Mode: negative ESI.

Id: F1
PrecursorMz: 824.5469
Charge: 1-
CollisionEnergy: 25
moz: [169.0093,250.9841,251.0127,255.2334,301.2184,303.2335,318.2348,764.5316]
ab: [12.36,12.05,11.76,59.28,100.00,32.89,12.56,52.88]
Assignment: Composition C45H79NO10P-; not identified further. Likely class: Glycerophospholipids. Confidence 1.00. RT 9.0 min.
Annotated peaks: 251.0127: C11H8O5P- | 255.2334: C16H31O2- | 301.2184: C20H29O2- | 303.2335: C20H31O2-

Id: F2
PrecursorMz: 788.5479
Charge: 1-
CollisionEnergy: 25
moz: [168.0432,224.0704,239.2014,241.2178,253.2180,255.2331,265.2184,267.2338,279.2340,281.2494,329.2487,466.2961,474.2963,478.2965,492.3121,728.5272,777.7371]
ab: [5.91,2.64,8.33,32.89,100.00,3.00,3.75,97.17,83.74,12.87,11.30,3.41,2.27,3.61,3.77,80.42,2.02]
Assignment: Lipid: PC 33:2 (C41H78NO8P, [M+HCOO]-). RT 9.0 min.
Annotated peaks: 168.0432: C4H11NO4P- | 241.2178: C15H29O2- | 253.2180: C16H29O2- | 267.2338: C17H31O2- | 279.2340: C18H31O2- | 281.2494: C18H33O2- | 329.2487: C22H33O2- | 728.5272: C40H75NO8P- (C2H4O2 lost)

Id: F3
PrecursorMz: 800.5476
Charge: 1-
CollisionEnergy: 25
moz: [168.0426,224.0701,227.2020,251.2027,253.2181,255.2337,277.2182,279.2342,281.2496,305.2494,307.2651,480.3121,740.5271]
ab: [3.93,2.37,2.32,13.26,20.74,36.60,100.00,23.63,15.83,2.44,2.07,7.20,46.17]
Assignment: PC 34:3, C42H78NO8P, [M+HCOO]-; phosphatidylcholine by its class-specific fragments. RT 9.0 min.
Annotated peaks: 251.2027: C16H27O2- | 253.2181: C16H29O2- | 255.2337: C16H31O2- | 277.2182: C18H29O2- | 279.2342: C18H31O2- | 281.2496: C18H33O2- | 480.3121: C23H47NO7P- | 740.5271: C41H75NO8P- (C2H4O2 lost)

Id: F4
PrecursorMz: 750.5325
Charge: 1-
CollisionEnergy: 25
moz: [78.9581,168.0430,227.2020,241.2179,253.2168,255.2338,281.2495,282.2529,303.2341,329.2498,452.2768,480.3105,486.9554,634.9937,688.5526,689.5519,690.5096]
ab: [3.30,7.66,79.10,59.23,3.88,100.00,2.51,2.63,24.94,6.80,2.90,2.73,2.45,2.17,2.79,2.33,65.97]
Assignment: [M+HCOO]- of PC 30:0, C38H76NO8P (rule-based lipid annotation). RT 9.0 min.
Annotated peaks: 168.0430: C4H11NO4P- | 227.2020: C14H27O2- | 241.2179: C15H29O2- | 255.2338: C16H31O2- | 303.2341: C20H31O2- | 329.2498: C22H33O2- | 690.5096: C37H73NO8P- (C2H4O2 lost)

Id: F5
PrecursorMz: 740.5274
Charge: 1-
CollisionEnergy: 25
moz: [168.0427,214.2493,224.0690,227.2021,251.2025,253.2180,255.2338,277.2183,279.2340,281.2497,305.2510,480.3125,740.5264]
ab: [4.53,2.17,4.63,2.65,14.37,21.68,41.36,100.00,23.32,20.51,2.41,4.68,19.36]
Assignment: Ion C41H75NO8P-, likely [M-H]- of C41H76NO8P; structure open. Likely class: Glycerophospholipids. Confidence 0.99. RT 9.0 min.
Annotated peaks: 168.0427: C4H11NO4P- | 251.2025: C16H27O2- | 253.2180: C16H29O2- | 255.2338: C16H31O2- | 277.2183: C18H29O2- | 279.2340: C18H31O2- | 281.2497: C18H33O2- | 480.3125: C23H47NO7P- | 740.5264: C41H75NO8P- precursor
Chance of each structure for C41H76NO8P [M-H]-: CCCCCC=CCC=CCCCCCCCC(=O)OCC(COP(=O)(O)OCCN(C)C)OC(=O)CCCCCCCC=CCCCCCC, p=0.13 | CCCCCC=CCC=CCCCCCCCC(=O)OC(COC(=O)CCCCCCCC=CCCCCCC)COP(=O)(O)OCCN(C)C, p=0.05 | other, p=0.82

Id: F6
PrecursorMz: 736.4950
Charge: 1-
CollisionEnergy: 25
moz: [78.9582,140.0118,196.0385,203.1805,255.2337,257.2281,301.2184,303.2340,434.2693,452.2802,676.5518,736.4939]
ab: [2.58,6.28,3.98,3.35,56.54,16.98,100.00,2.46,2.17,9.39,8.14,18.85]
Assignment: Level 3: PE 16:0_20:5 | C41H72NO8P | [M-H]-. RT 9.0 min.
Annotated peaks: 140.0118: C2H7NO4P- | 255.2337: C16H31O2- | 257.2281: C19H29- | 301.2184: C20H29O2- | 452.2802: C21H43NO7P- | 736.4939: C41H71NO8P- precursor

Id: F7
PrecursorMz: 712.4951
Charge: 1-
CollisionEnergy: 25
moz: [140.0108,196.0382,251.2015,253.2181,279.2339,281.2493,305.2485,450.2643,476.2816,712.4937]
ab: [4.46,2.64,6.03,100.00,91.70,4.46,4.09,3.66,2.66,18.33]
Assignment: [M-H]- of PE 16:1_18:2, C39H72NO8P (rule-based lipid annotation). Double-bond positions are not determined. RT 9.0 min.
Annotated peaks: 251.2015: C16H27O2- | 253.2181: C16H29O2- | 279.2339: C18H31O2- | 281.2493: C18H33O2- | 712.4937: C39H71NO8P- precursor

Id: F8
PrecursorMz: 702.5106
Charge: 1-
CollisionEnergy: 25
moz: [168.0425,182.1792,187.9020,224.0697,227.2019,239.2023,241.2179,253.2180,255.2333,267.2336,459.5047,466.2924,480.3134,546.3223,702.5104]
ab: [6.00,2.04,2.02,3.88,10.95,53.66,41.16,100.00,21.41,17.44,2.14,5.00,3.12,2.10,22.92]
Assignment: Ion C38H73NO8P-, likely [M-H]- of C38H74NO8P; structure open. Likely class: Glycerophospholipids. Confidence 0.99. RT 9.0 min.
Annotated peaks: 227.2019: C14H27O2- | 239.2023: C15H27O2- | 241.2179: C15H29O2- | 253.2180: C16H29O2- | 255.2333: C16H31O2- | 267.2336: C17H31O2- | 702.5104: C38H73NO8P- precursor
Chance of each structure for C38H74NO8P [M-H]-: CCCCCCC=CCCCCCCCC(=O)OC(COC(=O)CCCCCCCCCCCCCC)COP(=O)(O)OCCN(C)C, p=0.19 | CCCCCCC=CCCCCCCCC(=O)OCC(COP(=O)(O)OCCN(C)C)OC(=O)CCCCCCCCCCCCCC, p=0.11 | other, p=0.70

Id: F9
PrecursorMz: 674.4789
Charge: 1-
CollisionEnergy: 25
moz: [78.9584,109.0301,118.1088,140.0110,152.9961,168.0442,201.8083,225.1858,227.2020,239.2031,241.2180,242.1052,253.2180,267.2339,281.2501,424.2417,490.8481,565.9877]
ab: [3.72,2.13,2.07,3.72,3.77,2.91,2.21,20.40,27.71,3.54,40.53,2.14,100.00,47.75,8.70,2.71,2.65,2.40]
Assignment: PE 31:1, C36H70NO8P, [M-H]-; phosphatidylethanolamine by its class-specific fragments. RT 9.0 min.
Annotated peaks: 225.1858: C14H25O2- | 227.2020: C14H27O2- | 241.2180: C15H29O2- | 253.2180: C16H29O2- | 267.2339: C17H31O2- | 281.2501: C18H33O2-

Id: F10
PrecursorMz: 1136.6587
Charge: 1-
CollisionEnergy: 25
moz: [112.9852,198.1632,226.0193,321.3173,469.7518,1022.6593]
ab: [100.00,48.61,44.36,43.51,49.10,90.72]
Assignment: Composition C54H99NNaO22-; not identified further. This ion alone may not settle the call. Confidence 0.95. RT 9.1 min.
Annotated peaks: 112.9852: C2H2NaO4- | 226.0193: C3H9NNaO9- | 321.3173: C22H41O-

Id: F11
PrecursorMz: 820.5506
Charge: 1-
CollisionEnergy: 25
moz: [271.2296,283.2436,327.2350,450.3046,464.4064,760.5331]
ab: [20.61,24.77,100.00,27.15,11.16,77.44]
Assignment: Tentative composition C46H79NO9P-. RT 9.1 min.
Annotated peaks: 271.2296: C16H31O3- | 283.2436: C21H31- | 327.2350: C22H31O2- | 760.5331: C44H75NO7P- (C2H4O2 lost)

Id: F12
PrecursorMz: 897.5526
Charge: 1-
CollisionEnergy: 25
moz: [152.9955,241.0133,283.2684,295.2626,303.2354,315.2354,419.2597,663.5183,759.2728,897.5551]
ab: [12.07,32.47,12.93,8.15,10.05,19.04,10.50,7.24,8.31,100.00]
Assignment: Ion C48H82O13P-, likely [M-H]- of C48H83O13P; structure open. Likely class: Glycerophospholipids. Confidence 0.93. RT 9.1 min.
Annotated peaks: 152.9955: C3H6O5P- | 241.0133: C6H10O8P- | 419.2597: C28H35O3- | 663.5183: C47H67O2- | 897.5551: C48H82O13P- precursor

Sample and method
Organism: Homo sapiens
Mass spectrometer: ABI Sciex 6600 TripleTOF
Strain: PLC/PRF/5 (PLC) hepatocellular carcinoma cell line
Genotype: wild type
Material: Cultured cells
Sample: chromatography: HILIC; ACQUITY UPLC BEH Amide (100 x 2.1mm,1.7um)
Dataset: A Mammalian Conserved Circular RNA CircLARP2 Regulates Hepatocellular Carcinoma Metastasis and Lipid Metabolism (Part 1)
